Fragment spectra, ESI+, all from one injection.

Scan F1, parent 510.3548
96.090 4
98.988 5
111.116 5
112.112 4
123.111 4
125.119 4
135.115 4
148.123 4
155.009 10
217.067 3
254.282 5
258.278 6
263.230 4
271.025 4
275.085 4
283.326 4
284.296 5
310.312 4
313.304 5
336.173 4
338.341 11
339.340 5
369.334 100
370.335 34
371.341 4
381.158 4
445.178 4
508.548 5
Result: LPE 20:0, C25H52NO7P, [M+H]+; lysophosphatidylethanolamine by its class-specific fragments. Branching and the place of the chain on the backbone are not determined. Elutes at 7.9 min.
Fragment ions: m/z 111.116 C8H15+; m/z 155.009 C3H8O5P+; m/z 254.282 C17H36N+; m/z 258.278 C16H36NO+; m/z 338.341 C22H44NO+; m/z 369.334 C23H45O3+

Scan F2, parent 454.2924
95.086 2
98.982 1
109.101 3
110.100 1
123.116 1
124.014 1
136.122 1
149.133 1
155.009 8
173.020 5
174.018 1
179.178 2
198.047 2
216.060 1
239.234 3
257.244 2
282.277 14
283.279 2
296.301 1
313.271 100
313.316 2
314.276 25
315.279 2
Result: [M+H]+ of LPE 16:0, C21H44NO7P (rule-based lipid annotation). The spectrum gives chain length, not branching or attachment site. Elutes at 6.7 min.
Fragment ions: m/z 155.009 C3H8O5P+; m/z 173.020 C3H10O6P+; m/z 282.277 C18H36NO+; m/z 313.271 C19H37O3+

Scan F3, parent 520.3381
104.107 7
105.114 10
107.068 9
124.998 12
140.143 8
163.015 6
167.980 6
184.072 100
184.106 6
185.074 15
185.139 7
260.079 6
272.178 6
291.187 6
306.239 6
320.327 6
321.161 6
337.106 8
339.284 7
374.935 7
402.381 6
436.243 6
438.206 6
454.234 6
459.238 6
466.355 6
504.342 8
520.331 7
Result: Lipid: LPC 18:2 (C26H50NO7P, [M+H]+). Elutes at 6.4 min.
Fragment ions: m/z 104.107 C5H14NO+; m/z 140.143 C9H18N+; m/z 163.015 C5H8O4P+; m/z 184.072 C5H15NO4P+; m/z 436.243 C20H39NO7P+

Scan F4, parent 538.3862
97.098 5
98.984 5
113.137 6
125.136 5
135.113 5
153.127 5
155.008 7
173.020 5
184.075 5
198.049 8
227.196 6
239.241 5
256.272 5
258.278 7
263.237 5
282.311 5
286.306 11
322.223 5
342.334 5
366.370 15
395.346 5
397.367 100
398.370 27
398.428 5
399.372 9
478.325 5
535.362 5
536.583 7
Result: Fragments are those of a lysophosphatidylethanolamine. Mass fits LPE 22:0, C27H56NO7P, as [M+H]+. Elutes at 8.4 min.
Fragment ions: m/z 98.984 H4O4P+; m/z 153.127 C10H17O+; m/z 173.020 C3H10O6P+; m/z 258.278 C16H36NO+; m/z 263.237 C18H31O+; m/z 342.334 C21H44NO2+; m/z 366.370 C24H48NO+; m/z 397.367 C25H49O3+; m/z 478.325 C24H49NO6P+

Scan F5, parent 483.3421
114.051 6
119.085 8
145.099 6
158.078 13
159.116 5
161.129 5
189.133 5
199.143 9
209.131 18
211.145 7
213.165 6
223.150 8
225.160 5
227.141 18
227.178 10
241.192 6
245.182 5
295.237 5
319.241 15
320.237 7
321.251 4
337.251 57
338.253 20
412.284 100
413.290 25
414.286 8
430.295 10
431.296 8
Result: Formula C26H43NO6, ion [M+NH4]+. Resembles glycocholic acid (CC(CCC(=O)NCC(=O)O)C1CCC2C3C(O)CC4CC(O)CCC4(C)C3CC(O)C12C) but not peak for peak; possibly an isomer. Elutes at 5.4 min.
Fragment ions: m/z 159.116 C12H15+; m/z 161.129 C7H17N2O2+; m/z 199.143 C10H19N2O2+; m/z 209.131 C16H17+; m/z 213.165 C16H21+; m/z 225.160 C12H21N2O2+; m/z 227.141 C16H19O+; m/z 227.178 C17H23+; m/z 295.237 C17H31N2O2+; m/z 319.241 C24H31+; m/z 337.251 C24H33O+; m/z 412.284 C26H38NO3+; m/z 430.295 C26H40NO4+

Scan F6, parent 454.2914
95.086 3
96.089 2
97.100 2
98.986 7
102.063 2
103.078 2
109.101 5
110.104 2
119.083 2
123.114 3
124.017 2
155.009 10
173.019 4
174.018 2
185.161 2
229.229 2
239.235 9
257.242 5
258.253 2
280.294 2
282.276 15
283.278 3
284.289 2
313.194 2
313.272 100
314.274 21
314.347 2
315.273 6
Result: Lipid: LPE 16:0 (C21H44NO7P, [M+H]+). The spectrum gives chain length, not branching or attachment site. Elutes at 6.7 min.
Fragment ions: m/z 109.101 C8H13+; m/z 155.009 C3H8O5P+; m/z 239.235 C16H31O+; m/z 313.272 C19H37O3+

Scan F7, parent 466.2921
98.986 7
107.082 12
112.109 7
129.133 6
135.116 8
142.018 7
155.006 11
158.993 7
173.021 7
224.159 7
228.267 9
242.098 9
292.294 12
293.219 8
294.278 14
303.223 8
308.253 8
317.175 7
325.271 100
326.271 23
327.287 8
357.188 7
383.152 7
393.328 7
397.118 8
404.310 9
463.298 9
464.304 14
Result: lysophosphatidylethanolamine; LPE 17:1; C22H44NO7P; [M+H]+. The chain is known only by its carbons and double bonds. Elutes at 6.6 min.
Fragment ions: m/z 135.116 C10H15+; m/z 173.021 C3H10O6P+; m/z 228.267 C15H34N+; m/z 294.278 C19H36NO+; m/z 325.271 C20H37O3+; m/z 327.287 C20H39O3+

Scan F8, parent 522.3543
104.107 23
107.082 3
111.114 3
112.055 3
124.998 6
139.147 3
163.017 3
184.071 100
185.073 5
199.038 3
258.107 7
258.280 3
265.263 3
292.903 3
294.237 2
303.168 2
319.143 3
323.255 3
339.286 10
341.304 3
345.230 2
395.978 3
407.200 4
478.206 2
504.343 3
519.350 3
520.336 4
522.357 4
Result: LPC 18:1, C26H52NO7P, [M+H]+; lysophosphatidylcholine by its class-specific fragments. Elutes at 6.6 min.
Fragment ions: m/z 104.107 C5H14NO+; m/z 184.071 C9H12O4+•; m/z 339.286 C21H39O3+; m/z 522.357 C26H53NO7P+ precursor

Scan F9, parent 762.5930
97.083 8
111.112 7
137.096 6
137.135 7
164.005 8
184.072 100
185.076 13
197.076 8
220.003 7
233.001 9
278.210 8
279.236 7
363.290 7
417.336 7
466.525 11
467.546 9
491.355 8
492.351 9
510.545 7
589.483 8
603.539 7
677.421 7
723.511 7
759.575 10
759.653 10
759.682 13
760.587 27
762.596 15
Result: [M+H]+ of PC 34:0, C42H84NO8P (rule-based lipid annotation). Sum composition; the individual chains are not resolved. Elutes at 11.9 min.
Fragment ions: m/z 137.096 C9H13O+; m/z 184.072 C5H15NO4P+; m/z 278.210 C17H28NO2+; m/z 363.290 C23H39O3+; m/z 417.336 C27H45O3+; m/z 762.596 C42H85NO8P+ precursor

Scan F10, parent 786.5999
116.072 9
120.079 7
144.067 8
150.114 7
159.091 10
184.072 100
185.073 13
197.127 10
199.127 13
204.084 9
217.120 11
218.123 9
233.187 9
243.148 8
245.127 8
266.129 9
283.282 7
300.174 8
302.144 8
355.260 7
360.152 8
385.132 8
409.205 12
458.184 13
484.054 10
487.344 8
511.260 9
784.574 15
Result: PC 36:2, C44H84NO8P, [M+H]+; phosphatidylcholine by its class-specific fragments. Sum composition; the individual chains are not resolved. Elutes at 5.2 min.
Fragment ions: m/z 184.072 C5H15NO4P+; m/z 300.174 C22H22N+

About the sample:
Species: Homo sapiens
Instrument: maXis
Material: cystic fibrosis sputum
Dose: pH 8.5
Treatment: culture in medium at set pH
Clinical group: cystic fibrosis
Data set: WinCF pH Experiment Dec 2015
Tags: Cystic Fibrosis
